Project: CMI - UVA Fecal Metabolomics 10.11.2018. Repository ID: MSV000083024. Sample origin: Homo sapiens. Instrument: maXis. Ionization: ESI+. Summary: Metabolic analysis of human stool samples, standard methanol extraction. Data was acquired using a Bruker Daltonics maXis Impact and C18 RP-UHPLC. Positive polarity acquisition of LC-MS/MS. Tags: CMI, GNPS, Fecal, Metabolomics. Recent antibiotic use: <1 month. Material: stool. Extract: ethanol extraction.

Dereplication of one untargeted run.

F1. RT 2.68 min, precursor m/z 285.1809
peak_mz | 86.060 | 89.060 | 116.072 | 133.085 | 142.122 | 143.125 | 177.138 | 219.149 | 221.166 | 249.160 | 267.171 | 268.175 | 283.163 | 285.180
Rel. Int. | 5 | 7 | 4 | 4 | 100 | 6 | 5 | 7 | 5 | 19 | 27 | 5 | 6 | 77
annotation | C4H8NO+ | - | - | - | C8H16NO+ | - | C11H17N2+ | C13H19N2O+ | - | C14H21N2O2+ | C14H23N2O3+ | - | - | precursor
Interpretation: C14H25N2O4+; most likely C14H24N2O4 as [M+H]+. No structure assigned. Class: Carboxylic acids and derivatives.

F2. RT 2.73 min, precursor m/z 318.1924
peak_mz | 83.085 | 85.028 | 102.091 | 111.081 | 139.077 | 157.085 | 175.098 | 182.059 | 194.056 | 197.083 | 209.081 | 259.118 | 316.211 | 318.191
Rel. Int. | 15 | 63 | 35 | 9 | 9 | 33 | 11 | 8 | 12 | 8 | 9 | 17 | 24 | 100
annotation | C6H11+ | C4H5O2+ | C5H12NO+ | C7H11O+ | - | C8H13O3+ | - | - | - | - | - | C12H19O6+ | - | precursor
Interpretation: [M+H]+ of CAR 8:1;O2, C15H27NO6 (rule-based lipid annotation). The places of the oxygens and of any double bond are not determined.

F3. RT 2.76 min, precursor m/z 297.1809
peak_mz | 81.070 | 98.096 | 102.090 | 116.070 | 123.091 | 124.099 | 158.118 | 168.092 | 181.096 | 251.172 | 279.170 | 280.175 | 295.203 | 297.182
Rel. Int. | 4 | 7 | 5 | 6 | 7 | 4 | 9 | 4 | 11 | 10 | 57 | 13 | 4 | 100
annotation | C6H9+ | C6H12N+ | - | C5H10NO2+ | C7H11N2+ | - | C8H16NO2+ | - | C9H13N2O2+ | - | C15H23N2O3+ | - | - | precursor
Interpretation: The ion is C15H25N2O4+.

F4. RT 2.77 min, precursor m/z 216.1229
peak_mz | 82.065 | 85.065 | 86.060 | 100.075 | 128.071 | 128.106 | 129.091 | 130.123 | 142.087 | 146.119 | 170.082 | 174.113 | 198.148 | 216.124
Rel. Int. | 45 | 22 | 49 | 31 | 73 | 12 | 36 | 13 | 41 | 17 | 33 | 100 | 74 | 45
annotation | C5H8N+ | C5H9O+ | C4H8NO+ | C5H10NO+ | C6H10NO2+ | C7H14NO+ | C7H13O2+ | C7H16NO+ | C7H12NO2+ | - | - | C8H16NO3+ | - | precursor
Interpretation: The ion is C10H18NO4+.

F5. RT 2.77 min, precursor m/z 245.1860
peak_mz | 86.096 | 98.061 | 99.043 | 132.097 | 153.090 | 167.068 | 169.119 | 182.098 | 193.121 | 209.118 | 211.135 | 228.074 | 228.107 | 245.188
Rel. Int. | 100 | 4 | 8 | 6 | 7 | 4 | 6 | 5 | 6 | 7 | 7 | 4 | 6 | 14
annotation | C5H12N+ | - | - | - | C9H13O2+ | - | - | - | - | - | - | - | - | precursor
Interpretation: C12H25N2O3+; most likely C12H24N2O3 as [M+H]+. No structure assigned.
Chance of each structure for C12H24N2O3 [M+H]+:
- Leucylleucine, CC(C)CC(N)C(=O)NC(CC(C)C)C(=O)O 0.22
- H-Leu-Ile-OH, CCC(C)C(NC(=O)C(N)CC(C)C)C(=O)O 0.07
- none of these 0.71

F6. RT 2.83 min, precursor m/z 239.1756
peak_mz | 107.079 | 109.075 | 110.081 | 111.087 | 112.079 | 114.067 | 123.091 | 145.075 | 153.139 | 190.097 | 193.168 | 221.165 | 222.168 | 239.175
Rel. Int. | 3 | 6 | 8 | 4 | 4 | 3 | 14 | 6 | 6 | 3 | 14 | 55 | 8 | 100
annotation | - | - | - | - | - | - | C7H11N2+ | - | C9H17N2+ | - | - | C13H21N2O+ | - | precursor
Interpretation: The ion is C13H23N2O2+.

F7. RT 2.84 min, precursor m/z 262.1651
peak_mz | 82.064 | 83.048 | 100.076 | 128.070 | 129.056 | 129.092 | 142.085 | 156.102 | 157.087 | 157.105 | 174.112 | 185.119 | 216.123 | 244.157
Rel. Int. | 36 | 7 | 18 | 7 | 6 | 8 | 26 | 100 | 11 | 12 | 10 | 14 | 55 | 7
annotation | C5H8N+ | C5H7O+ | C5H10NO+ | C6H10NO2+ | - | C7H13O2+ | C7H12NO2+ | C8H14NO2+ | - | - | C8H16NO3+ | - | C10H18NO4+ | -
Interpretation: C12H24NO5+; most likely C12H23NO5 as [M+H]+. No structure assigned. Class: Carboxylic acids and derivatives.

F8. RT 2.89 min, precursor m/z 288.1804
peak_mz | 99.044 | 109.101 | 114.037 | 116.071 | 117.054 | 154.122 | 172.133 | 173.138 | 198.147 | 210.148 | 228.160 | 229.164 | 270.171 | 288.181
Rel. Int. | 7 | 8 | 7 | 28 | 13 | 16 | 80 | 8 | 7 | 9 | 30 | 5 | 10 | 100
annotation | C5H7O2+ | C8H13+ | - | C5H10NO2+ | C5H9O3+ | C9H16NO+ | C9H18NO2+ | - | - | C12H20NO2+ | - | - | - | precursor
Interpretation: The ion is C14H26NO5+.

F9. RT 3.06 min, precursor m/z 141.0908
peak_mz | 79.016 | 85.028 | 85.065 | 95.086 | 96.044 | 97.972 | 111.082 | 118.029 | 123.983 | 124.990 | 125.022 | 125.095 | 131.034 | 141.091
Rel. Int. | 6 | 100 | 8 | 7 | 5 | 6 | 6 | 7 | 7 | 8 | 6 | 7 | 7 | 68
annotation | - | C4H5O2+ | C5H9O+ | C7H11+ | - | - | - | - | - | - | - | - | - | precursor
Interpretation: The ion is C8H13O2+.

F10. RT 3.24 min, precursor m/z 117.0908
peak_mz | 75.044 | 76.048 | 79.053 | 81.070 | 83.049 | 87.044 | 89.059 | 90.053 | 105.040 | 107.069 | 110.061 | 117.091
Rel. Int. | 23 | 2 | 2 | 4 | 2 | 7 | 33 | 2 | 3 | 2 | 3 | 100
annotation | C3H7O2+ | - | - | C6H9+ | C5H7O+ | C4H7O2+ | C4H9O2+ | - | - | - | - | precursor
Interpretation: C6H13O2+; most likely C6H12O2 as [M+H]+. No structure assigned.
Chance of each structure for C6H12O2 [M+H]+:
- hexanoate, CCCCCC(=O)O 0.37
- 4-Methylvaleric acid, CC(C)CCC(=O)O 0.07
- 2-Methylvaleric Acid, CCCC(C)C(=O)O 0.04
- 2,2-dimethylbutyric acid, CCC(C)(C)C(=O)O 0.03
- 2-ethylbutyric acid, CCC(CC)C(=O)O 0.03
- none of these 0.46

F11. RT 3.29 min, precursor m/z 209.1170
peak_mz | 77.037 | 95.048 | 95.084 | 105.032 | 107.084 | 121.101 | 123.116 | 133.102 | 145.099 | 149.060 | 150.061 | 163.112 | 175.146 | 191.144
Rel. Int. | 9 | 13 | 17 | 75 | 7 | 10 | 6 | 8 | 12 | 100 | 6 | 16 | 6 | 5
annotation | - | C6H7O+ | - | - | - | C9H13+ | C9H15+ | C10H13+ | - | C9H9O2+ | - | C11H15O+ | - | -
Interpretation: C12H17O3+; most likely C12H16O3 as [M+H]+. No structure assigned. Class: Benzene and substituted derivatives.
Chance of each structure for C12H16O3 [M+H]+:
- 2-propoxyethyl benzoate, CCCOCCOC(=O)c1ccccc1 0.43
- 2-propan-2-yloxyethyl benzoate, CC(C)OCCOC(=O)c1ccccc1 0.10
- none of these 0.47

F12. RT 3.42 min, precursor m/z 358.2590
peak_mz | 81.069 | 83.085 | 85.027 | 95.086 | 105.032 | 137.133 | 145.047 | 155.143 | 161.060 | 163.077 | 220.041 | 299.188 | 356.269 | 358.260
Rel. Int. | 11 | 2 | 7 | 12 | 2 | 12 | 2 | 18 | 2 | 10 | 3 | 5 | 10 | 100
annotation | C6H9+ | C6H11+ | C4H5O2+ | C7H11+ | - | C10H17+ | - | C10H19O+ | C10H9O2+ | - | - | - | - | precursor
Interpretation: [M+H]+ of CAR 12:1;O, C19H35NO5 (rule-based lipid annotation).

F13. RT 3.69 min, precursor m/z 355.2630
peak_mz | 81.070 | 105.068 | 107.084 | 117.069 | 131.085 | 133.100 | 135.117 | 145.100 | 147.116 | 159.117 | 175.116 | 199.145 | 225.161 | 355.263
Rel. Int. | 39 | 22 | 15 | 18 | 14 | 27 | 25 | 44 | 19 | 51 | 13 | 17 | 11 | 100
annotation | C6H9+ | - | - | - | C10H11+ | C10H13+ | C10H15+ | C11H13+ | C11H15+ | C12H15+ | - | - | - | precursor
Interpretation: The ion is C24H35O2+.

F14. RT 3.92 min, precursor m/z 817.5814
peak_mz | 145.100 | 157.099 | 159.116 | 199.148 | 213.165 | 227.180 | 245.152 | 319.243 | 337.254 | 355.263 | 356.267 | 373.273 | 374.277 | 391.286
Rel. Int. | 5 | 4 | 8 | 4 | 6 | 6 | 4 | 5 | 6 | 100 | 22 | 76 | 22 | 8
annotation | - | - | - | C15H19+ | - | - | C16H21O2+ | - | - | C24H35O2+ | - | C24H37O3+ | - | -
Interpretation: The ion is C48H81O10+.
Chance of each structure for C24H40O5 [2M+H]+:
- cholic acid, CC(CCC(=O)O)C1CCC2C3C(O)CC4CC(O)CCC4(C)C3CC(O)C12C 0.30
- none of these 0.70

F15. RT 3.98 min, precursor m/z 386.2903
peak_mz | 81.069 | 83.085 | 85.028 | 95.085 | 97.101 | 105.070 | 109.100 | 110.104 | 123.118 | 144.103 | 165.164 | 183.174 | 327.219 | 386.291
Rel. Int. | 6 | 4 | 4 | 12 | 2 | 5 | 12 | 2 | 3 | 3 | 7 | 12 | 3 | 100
annotation | C6H9+ | C6H11+ | C4H5O2+ | C7H11+ | C7H13+ | C8H9+ | C8H13+ | - | - | - | C12H21+ | C12H23O+ | - | precursor
Interpretation: The ion is C21H40NO5+.

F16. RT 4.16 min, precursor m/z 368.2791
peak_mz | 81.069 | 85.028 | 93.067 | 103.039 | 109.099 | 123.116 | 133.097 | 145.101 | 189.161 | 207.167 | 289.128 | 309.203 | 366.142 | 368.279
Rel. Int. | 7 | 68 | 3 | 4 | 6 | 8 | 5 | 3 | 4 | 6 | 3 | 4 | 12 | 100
annotation | C6H9+ | C4H5O2+ | - | C4H7O3+ | - | C9H15+ | - | C11H13+ | - | - | - | - | - | precursor
Interpretation: The ion is C21H38NO4+.

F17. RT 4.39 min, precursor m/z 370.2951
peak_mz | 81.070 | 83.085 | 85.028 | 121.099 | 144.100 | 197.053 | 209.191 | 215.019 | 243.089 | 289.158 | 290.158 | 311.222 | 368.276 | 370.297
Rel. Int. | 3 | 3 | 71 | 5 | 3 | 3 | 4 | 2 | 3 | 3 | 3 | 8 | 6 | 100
annotation | - | C6H11+ | C4H5O2+ | - | - | - | - | - | - | - | - | C18H31O4+ | - | precursor
Interpretation: The ion is C21H40NO4+.

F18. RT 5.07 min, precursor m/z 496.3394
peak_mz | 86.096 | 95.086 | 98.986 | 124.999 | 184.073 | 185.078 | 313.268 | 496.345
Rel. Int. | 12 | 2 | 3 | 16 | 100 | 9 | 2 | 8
annotation | C5H12N+ | - | - | C2H6O4P+ | C5H15NO4P+ | - | - | precursor
Interpretation: The ion is C24H51NO7P+. Class: Glycerophospholipids.

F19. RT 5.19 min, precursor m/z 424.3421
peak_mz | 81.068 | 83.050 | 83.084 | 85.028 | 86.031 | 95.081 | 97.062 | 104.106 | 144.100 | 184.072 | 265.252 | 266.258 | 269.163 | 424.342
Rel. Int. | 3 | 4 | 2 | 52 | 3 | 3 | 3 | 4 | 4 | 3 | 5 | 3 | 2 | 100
annotation | - | C5H7O+ | - | C4H5O2+ | - | - | - | - | - | - | C18H33O+ | - | - | precursor
Interpretation: The ion is C25H46NO4+.

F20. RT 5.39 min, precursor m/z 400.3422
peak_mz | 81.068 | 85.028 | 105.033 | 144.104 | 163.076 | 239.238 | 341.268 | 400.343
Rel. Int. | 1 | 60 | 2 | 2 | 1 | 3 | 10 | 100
annotation | - | C4H5O2+ | - | - | - | - | C20H37O4+ | precursor
Interpretation: The ion is C23H46NO4+.

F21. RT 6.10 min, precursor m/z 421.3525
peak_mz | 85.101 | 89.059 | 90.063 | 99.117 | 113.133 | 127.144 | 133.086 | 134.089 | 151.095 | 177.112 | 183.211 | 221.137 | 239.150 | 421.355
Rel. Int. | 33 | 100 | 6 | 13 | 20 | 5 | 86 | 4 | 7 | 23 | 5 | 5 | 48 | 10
annotation | C6H13+ | - | - | C7H15+ | C8H17+ | - | - | - | - | - | C13H27+ | - | C10H23O6+ | precursor
Interpretation: C23H49O6+; most likely C23H48O6 as [M+H]+. No structure assigned.
Chance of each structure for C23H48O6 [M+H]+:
- 2-[2-[2-[2-(2-tridecoxyethoxy)ethoxy]ethoxy]ethoxy]ethanol, CCCCCCCCCCCCCOCCOCCOCCOCCOCCO 0.46
- CC(C)CC(C)CC(C)CC(C)COCCOCCOCCOCCOCCO 0.04
- CC(C)CC(C)CCCC(C)CCOCCOCCOCCOCCOCCO 0.03
- none of these 0.47

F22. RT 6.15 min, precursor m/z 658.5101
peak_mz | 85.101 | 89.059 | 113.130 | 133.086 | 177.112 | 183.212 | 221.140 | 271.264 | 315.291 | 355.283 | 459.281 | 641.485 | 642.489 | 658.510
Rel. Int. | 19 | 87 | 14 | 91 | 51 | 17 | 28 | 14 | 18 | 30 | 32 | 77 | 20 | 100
annotation | C6H13+ | C4H9O2+ | - | C6H13O3+ | C8H17O4+ | - | - | - | C22H37N+• | C21H39O4+ | C20H43O11+ | C33H69O11+ | - | precursor
Interpretation: The ion is C33H72NO11+.

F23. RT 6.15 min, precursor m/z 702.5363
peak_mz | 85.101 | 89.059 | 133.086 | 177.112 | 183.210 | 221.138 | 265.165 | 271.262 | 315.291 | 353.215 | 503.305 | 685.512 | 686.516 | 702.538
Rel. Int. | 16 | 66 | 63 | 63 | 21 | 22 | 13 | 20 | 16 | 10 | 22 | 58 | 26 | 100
annotation | C6H13+ | C4H9O2+ | C6H13O3+ | C8H17O4+ | C13H27+ | C10H21O5+ | C12H25O6+ | C17H35O2+ | C22H37N+• | - | C22H47O12+ | - | - | precursor
Interpretation: The ion is C35H76NO12+.

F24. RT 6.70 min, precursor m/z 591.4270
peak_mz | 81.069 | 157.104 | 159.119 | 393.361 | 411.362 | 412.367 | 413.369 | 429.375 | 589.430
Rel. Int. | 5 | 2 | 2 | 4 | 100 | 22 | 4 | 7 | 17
annotation | C6H9+ | - | - | - | C29H47O+ | - | - | - | -
Interpretation: C35H59O7+; most likely C35H58O7 as [M+H]+. No structure assigned.
Chance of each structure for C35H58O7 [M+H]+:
- CCC(CCC(C)C1CCC2C3C(=O)C=C4CC(OC5OC(CO)C(O)C(O)C5O)CCC4(C)C3CCC12C)C(C)C 0.47
- none of these 0.53

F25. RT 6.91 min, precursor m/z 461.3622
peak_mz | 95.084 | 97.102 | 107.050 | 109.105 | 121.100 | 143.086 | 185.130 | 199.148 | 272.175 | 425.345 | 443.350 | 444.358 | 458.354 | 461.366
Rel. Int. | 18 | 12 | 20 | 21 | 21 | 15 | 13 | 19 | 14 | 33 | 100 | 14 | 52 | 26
annotation | - | C7H13+ | C7H7O+ | - | C9H13+ | C11H11+ | - | C15H19+ | - | - | C29H47O3+ | C29H48O3+• | - | -
Interpretation: The ion is C29H49O4+.

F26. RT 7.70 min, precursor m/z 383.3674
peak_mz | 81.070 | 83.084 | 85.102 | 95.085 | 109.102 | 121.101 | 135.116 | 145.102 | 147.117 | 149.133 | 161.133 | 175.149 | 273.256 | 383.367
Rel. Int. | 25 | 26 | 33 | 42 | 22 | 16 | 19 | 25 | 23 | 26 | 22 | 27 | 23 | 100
annotation | C6H9+ | C6H11+ | C6H13+ | C7H11+ | C8H13+ | C9H13+ | C10H15+ | C11H13+ | C11H15+ | C11H17+ | C12H17+ | C13H19+ | - | precursor
Interpretation: The ion is C28H47+.
Chance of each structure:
- Campesterol, CC(C)C(C)CCC(C)C1CCC2C3CC=C4CC(O)CCC4(C)C3CCC12C as [M+H-H2O]+ 0.33
- CC1CCC2(C)C(=CCC3C4CCC(C(C)C=CC(C)C(C)C)C4CCC32)C1 as [M+H]+ 0.06
- CC1=CC2=CCC3C(CCC4(C)C(C(C)CCCC(C)C)CCC34)C2(C)CC1 as [M+H]+ 0.06
- CC(C)C(C)CCC(C)C1CCC2C3CC=C4CC=CCC4(C)C3CCC12C as [M+H]+ 0.06
- none of these 0.49

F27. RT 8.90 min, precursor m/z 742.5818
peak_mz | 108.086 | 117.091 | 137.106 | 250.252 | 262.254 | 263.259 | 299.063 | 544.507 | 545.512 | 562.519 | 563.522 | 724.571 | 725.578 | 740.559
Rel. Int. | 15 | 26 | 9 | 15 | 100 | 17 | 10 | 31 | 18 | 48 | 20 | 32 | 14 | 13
annotation | - | C6H13O2+ | - | C17H32N+ | C18H32N+ | - | - | C36H66NO2+ | C33H69O5+ | C36H68NO3+ | - | C42H78NO8+ | C42H79NO8+• | -
Interpretation: C42H80NO9+; most likely C42H79NO9 as [M+H]+. No structure assigned.
